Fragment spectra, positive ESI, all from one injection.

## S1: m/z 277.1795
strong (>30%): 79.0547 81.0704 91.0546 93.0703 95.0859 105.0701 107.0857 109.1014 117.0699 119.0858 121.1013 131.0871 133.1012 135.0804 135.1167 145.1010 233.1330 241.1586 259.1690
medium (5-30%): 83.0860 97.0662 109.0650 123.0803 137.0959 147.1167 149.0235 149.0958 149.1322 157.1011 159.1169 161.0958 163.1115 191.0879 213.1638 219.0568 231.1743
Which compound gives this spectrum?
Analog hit: 8-[3-oxo-2-[(E)-pent-2-enyl]cyclopenten-1-yl]octanoic acid | CCC=CCC1=C(CCCCCCCC(=O)O)CCC1=O | [M+H]+ | delta -16.0313 | -CH4. That gives C17H24O3 ([M+H]+). The link is tentative. Retention 254 s.
Assigned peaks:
259.1690 C17H23O2+ (loss of H2O)
241.1586 C17H21O+ (loss of 2 H2O)
231.1743 C16H23O+ (loss of CH2O2)
163.1115 C11H15O+ (loss of C6H10O2)
161.0958 C11H13O+ (loss of C6H12O2)
159.1169 C12H15+ (loss of C5H10O3)
157.1011 C12H13+ (loss of C5H12O3)
149.1322 C11H17+ (loss of C6H8O3)
149.0958 C10H13O+ (loss of C7H12O2)
147.1167 C11H15+ (loss of C6H10O3)
145.1010 C11H13+ (loss of C6H12O3)
137.0959 C9H13O+ (loss of C8H12O2)
135.1167 C10H15+ (loss of C7H10O3)
133.1012 C10H13+ (loss of C7H12O3)
121.1013 C9H13+ (loss of C8H12O3)
119.0858 C9H11+ (loss of C8H14O3)
117.0699 C9H9+ (loss of C8H16O3)
109.1014 C8H13+ (loss of C9H12O3)
109.0650 C7H9O+ (loss of C10H16O2)
107.0857 C8H11+ (loss of C9H14O3)
105.0701 C8H9+ (loss of C9H16O3)
95.0859 C7H11+ (loss of C10H14O3)
93.0703 C7H9+ (loss of C10H16O3)
91.0546 C7H7+ (loss of C10H18O3)
81.0704 C6H9+ (loss of C11H16O3)
79.0547 C6H7+ (loss of C11H18O3)

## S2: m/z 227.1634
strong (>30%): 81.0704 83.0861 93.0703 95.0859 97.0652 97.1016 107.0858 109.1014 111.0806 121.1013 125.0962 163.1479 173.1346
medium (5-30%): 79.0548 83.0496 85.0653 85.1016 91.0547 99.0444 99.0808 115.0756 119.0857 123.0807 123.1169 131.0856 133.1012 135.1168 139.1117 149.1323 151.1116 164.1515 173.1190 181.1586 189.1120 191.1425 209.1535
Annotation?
C13H24O4, seen as [M+H-H2O]+. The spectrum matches Brassylic acid, O=C(O)CCCCCCCCCCCC(=O)O (MSI level 2). Chain isomers are possible. Class: Lipids and lipid-like molecules / Fatty Acyls. Retention 260 s.
Assigned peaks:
209.1535 C13H21O2+ (loss of H2O)
191.1425 C13H19O+ (loss of 2 H2O)
181.1586 C12H21O+ (loss of CH2O2)
163.1479 C12H19+ (loss of CH2O2 + H2O)
149.1323 C11H17+ (loss of C2H6O3)
139.1117 C9H15O+ (loss of C4H8O2)
135.1168 C10H15+ (loss of C3H8O3)
131.0856 C10H11+ (loss of C3H12O3)
123.1169 C9H15+ (loss of C4H8O3)
121.1013 C9H13+ (loss of C4H10O3)
119.0857 C9H11+ (loss of C4H12O3)
115.0756 C6H11O2+ (loss of C7H12O)
111.0806 C7H11O+ (loss of C6H12O2)
109.1014 C8H13+ (loss of C5H10O3)
107.0858 C8H11+ (loss of C5H12O3)
99.0808 C6H11O+ (loss of C7H12O2)
97.1016 C7H13+ (loss of C6H10O3)
97.0652 C6H9O+ (loss of C7H14O2)
95.0859 C7H11+ (loss of C6H12O3)
93.0703 C7H9+ (loss of C6H14O3)
91.0547 C7H7+ (loss of C6H16O3)
85.1016 C6H13+ (loss of C7H10O3)
85.0653 C5H9O+ (loss of C8H14O2)
83.0861 C6H11+ (loss of C7H12O3)
83.0496 C5H7O+ (loss of C8H16O2)
81.0704 C6H9+ (loss of C7H14O3)
79.0548 C6H7+ (loss of C7H16O3)

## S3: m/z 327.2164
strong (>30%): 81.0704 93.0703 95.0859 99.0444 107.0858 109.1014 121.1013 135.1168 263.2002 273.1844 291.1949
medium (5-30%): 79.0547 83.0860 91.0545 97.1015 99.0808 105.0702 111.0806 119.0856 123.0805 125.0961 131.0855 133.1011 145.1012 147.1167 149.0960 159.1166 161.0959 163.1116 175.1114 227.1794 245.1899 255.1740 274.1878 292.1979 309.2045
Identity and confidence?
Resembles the [M+H-H2O]+ spectrum of FA 18:2;O3 (m/z 311.2217); the precursor differs by +O. Ion formula C18H31O5+. The formula is firmer than the structure. Retention 270 s.
Assigned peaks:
309.2045 C18H29O4+ (loss of H2O)
291.1949 C18H27O3+ (loss of 2 H2O)
273.1844 C18H25O2+ (loss of 3 H2O)
255.1740 C18H23O+ (loss of H8O4)
245.1899 C17H25O+ (loss of CH6O4)
175.1114 C12H15O+ (loss of C6H16O4)
163.1116 C11H15O+ (loss of C7H16O4)
161.0959 C11H13O+ (loss of C7H18O4)
159.1166 C12H15+ (loss of C6H16O5)
149.0960 C10H13O+ (loss of C8H18O4)
147.1167 C11H15+ (loss of C7H16O5)
145.1012 C11H13+ (loss of C7H18O5)
135.1168 C10H15+ (loss of C8H16O5)
133.1011 C10H13+ (loss of C8H18O5)
131.0855 C10H11+ (loss of C8H20O5)
121.1013 C9H13+
119.0856 C9H11+
111.0806 C7H11O+
109.1014 C8H13+
107.0858 C8H11+
105.0702 C8H9+
99.0808 C6H11O+
99.0444 C5H7O2+
97.1015 C7H13+
95.0859 C7H11+
93.0703 C7H9+
91.0545 C7H7+
83.0860 C6H11+
81.0704 C6H9+
79.0547 C6H7+

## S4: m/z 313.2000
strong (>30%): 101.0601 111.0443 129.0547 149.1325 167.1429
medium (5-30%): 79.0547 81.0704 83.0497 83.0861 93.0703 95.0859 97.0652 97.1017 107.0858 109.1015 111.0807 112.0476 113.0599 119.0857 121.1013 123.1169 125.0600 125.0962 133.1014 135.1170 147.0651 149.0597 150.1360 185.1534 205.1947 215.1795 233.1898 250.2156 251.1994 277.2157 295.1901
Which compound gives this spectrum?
The ion is C17H29O5+. (p = 0.99). Retention 274 s.
Assigned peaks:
295.1901 C17H27O4+ (loss of H2O)
251.1994 C16H27O2+ (loss of CH2O3)
233.1898 C16H25O+ (loss of CH4O4)
215.1795 C16H23+ (loss of CH6O5)
205.1947 C15H25+ (loss of C2H4O5)
185.1534 C11H21O2+ (loss of C6H8O3)
167.1429 C11H19O+ (loss of C6H10O4)
149.1325 C11H17+ (loss of C6H12O5)
149.0597 C9H9O2+ (loss of C8H20O3)
147.0651 C6H11O4+ (loss of C11H18O)
135.1170 C10H15+ (loss of C7H14O5)
133.1014 C10H13+ (loss of C7H16O5)
129.0547 C6H9O3+ (loss of C11H20O2)
125.0600 C7H9O2+ (loss of C10H20O3)
123.1169 C9H15+ (loss of C8H14O5)
121.1013 C9H13+ (loss of C8H16O5)
119.0857 C9H11+ (loss of C8H18O5)
113.0599 C6H9O2+
111.0807 C7H11O+
111.0443 C6H7O2+
109.1015 C8H13+
107.0858 C8H11+
101.0601 C5H9O2+
97.1017 C7H13+
97.0652 C6H9O+
95.0859 C7H11+
93.0703 C7H9+
83.0861 C6H11+
83.0497 C5H7O+
81.0704 C6H9+
79.0547 C6H7+

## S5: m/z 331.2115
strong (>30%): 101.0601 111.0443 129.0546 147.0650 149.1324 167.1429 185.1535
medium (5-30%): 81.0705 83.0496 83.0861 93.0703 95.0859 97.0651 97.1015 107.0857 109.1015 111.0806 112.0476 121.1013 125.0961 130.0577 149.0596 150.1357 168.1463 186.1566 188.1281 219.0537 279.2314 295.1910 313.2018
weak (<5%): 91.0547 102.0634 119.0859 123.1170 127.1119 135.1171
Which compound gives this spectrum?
Ion C17H31O6+, likely [M+H]+ of C17H30O6; structure open. (p = 0.97). Retention 276 s.
Structure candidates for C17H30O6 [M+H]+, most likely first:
O=C(O)CCCCCCCCCCOC(=O)CCCCC(=O)O (in silico) (8%)
CCCCCCCCC(CC(=O)O)OC(=O)CCCCC(=O)O (in silico) (3%)
not listed (89%)
Assigned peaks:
313.2018 C17H29O5+ (loss of H2O)
295.1910 C17H27O4+ (loss of 2 H2O)
185.1535 C11H21O2+ (loss of C6H10O4)
167.1429 C11H19O+ (loss of C6H12O5)
149.1324 C11H17+ (loss of C6H14O6)
149.0596 C9H9O2+ (loss of C8H22O4)
147.0650 C6H11O4+ (loss of C11H20O2)
135.1171 C10H15+ (loss of C7H16O6)
129.0546 C6H9O3+
127.1119 C8H15O+
123.1170 C9H15+
121.1013 C9H13+
119.0859 C9H11+
111.0806 C7H11O+
111.0443 C6H7O2+
109.1015 C8H13+
107.0857 C8H11+
101.0601 C5H9O2+
97.1015 C7H13+
97.0651 C6H9O+
95.0859 C7H11+
93.0703 C7H9+
91.0547 C7H7+
83.0861 C6H11+
83.0496 C5H7O+
81.0705 C6H9+

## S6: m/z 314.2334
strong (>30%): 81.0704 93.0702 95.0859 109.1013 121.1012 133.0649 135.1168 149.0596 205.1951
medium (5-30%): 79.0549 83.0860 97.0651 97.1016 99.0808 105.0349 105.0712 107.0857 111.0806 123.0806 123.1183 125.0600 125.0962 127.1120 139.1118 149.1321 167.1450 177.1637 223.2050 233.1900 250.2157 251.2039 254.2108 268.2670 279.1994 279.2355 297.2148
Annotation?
The ion is C17H32NO4+. (p = 0.99). Retention 279 s.
Assigned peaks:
254.2108 C15H28NO2+ (loss of C2H4O2)
250.2157 C16H28NO+ (loss of CH2O2 + H2O)
233.1900 C16H25O+ (loss of CH7NO3)
223.2050 C15H27O+ (loss of C2H5NO3)
205.1951 C15H25+ (loss of C2H7NO4)
177.1637 C13H21+ (loss of C4H11NO4)
149.1321 C11H17+ (loss of C6H15NO4)
149.0596 C9H9O2+ (loss of C8H23NO2)
139.1118 C9H15O+ (loss of C8H17NO3)
135.1168 C10H15+ (loss of C7H17NO4)
133.0649 C9H9O+ (loss of C8H23NO3)
127.1120 C8H15O+ (loss of C9H17NO3)
125.0600 C7H9O2+ (loss of C10H23NO2)
121.1012 C9H13+ (loss of C8H19NO4)
111.0806 C7H11O+
109.1013 C8H13+
107.0857 C8H11+
99.0808 C6H11O+
97.1016 C7H13+
97.0651 C6H9O+
95.0859 C7H11+
93.0702 C7H9+
83.0860 C6H11+
81.0704 C6H9+
79.0549 C6H7+

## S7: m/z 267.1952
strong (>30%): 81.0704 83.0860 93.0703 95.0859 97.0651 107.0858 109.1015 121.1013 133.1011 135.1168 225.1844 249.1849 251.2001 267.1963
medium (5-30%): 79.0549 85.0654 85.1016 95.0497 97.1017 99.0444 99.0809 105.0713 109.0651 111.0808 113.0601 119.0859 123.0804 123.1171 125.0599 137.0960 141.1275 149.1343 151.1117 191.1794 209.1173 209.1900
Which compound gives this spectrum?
The ion is C16H27O3+. (p = 1.00). Retention 286 s.
Assigned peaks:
267.1963 precursor
249.1849 C16H25O2+ (loss of H2O)
225.1844 C14H25O2+ (loss of C2H2O)
209.1900 C14H25O+ (loss of C2H2O2)
209.1173 C12H17O3+ (loss of C4H10)
191.1794 C14H23+ (loss of C2H4O3)
151.1117 C10H15O+ (loss of C6H12O2)
141.1275 C9H17O+ (loss of C7H10O2)
137.0960 C9H13O+ (loss of C7H14O2)
135.1168 C10H15+ (loss of C6H12O3)
133.1011 C10H13+ (loss of C6H14O3)
125.0599 C7H9O2+ (loss of C9H18O)
123.1171 C9H15+ (loss of C7H12O3)
121.1013 C9H13+ (loss of C7H14O3)
119.0859 C9H11+ (loss of C7H16O3)
113.0601 C6H9O2+ (loss of C10H18O)
111.0808 C7H11O+ (loss of C9H16O2)
109.1015 C8H13+ (loss of C8H14O3)
109.0651 C7H9O+ (loss of C9H18O2)
107.0858 C8H11+ (loss of C8H16O3)
99.0809 C6H11O+ (loss of C10H16O2)
99.0444 C5H7O2+ (loss of C11H20O)
97.1017 C7H13+ (loss of C9H14O3)
97.0651 C6H9O+ (loss of C10H18O2)
95.0859 C7H11+ (loss of C9H16O3)
95.0497 C6H7O+ (loss of C10H20O2)
93.0703 C7H9+ (loss of C9H18O3)
85.1016 C6H13+ (loss of C10H14O3)
85.0654 C5H9O+ (loss of C11H18O2)
83.0860 C6H11+ (loss of C10H16O3)
81.0704 C6H9+ (loss of C10H18O3)
79.0549 C6H7+ (loss of C10H20O3)

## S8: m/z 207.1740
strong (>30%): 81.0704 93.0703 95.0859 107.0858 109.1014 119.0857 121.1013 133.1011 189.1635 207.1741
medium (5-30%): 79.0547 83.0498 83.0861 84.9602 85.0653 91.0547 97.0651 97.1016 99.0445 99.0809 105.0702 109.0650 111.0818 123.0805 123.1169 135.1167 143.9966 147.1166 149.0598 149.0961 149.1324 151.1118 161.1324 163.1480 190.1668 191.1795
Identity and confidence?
The ion is C14H23O+. (p = 1.00). Retention 288 s.
Assigned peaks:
207.1741 precursor
189.1635 C14H21+ (loss of H2O)
163.1480 C12H19+ (loss of C2H4O)
161.1324 C12H17+ (loss of C2H6O)
151.1118 C10H15O+ (loss of C4H8)
149.1324 C11H17+ (loss of C3H6O)
149.0961 C10H13O+ (loss of C4H10)
147.1166 C11H15+ (loss of C3H8O)
135.1167 C10H15+ (loss of C4H8O)
133.1011 C10H13+ (loss of C4H10O)
123.1169 C9H15+ (loss of C5H8O)
121.1013 C9H13+ (loss of C5H10O)
119.0857 C9H11+ (loss of C5H12O)
109.1014 C8H13+ (loss of C6H10O)
109.0650 C7H9O+ (loss of C7H14)
107.0858 C8H11+ (loss of C6H12O)
105.0702 C8H9+ (loss of C6H14O)
99.0809 C6H11O+ (loss of C8H12)
97.1016 C7H13+ (loss of C7H10O)
97.0651 C6H9O+ (loss of C8H14)
95.0859 C7H11+ (loss of C7H12O)
93.0703 C7H9+ (loss of C7H14O)
91.0547 C7H7+ (loss of C7H16O)
85.0653 C5H9O+ (loss of C9H14)
83.0861 C6H11+ (loss of C8H12O)
83.0498 C5H7O+ (loss of C9H16)
81.0704 C6H9+ (loss of C8H14O)
79.0547 C6H7+ (loss of C8H16O)

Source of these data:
Source given for the study: environmental samples
Acquired on: Q-Exactive
Preparation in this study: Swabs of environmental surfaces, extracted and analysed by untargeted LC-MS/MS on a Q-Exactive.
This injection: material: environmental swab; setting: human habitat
Study: MS Human Habitat Group 2
MassIVE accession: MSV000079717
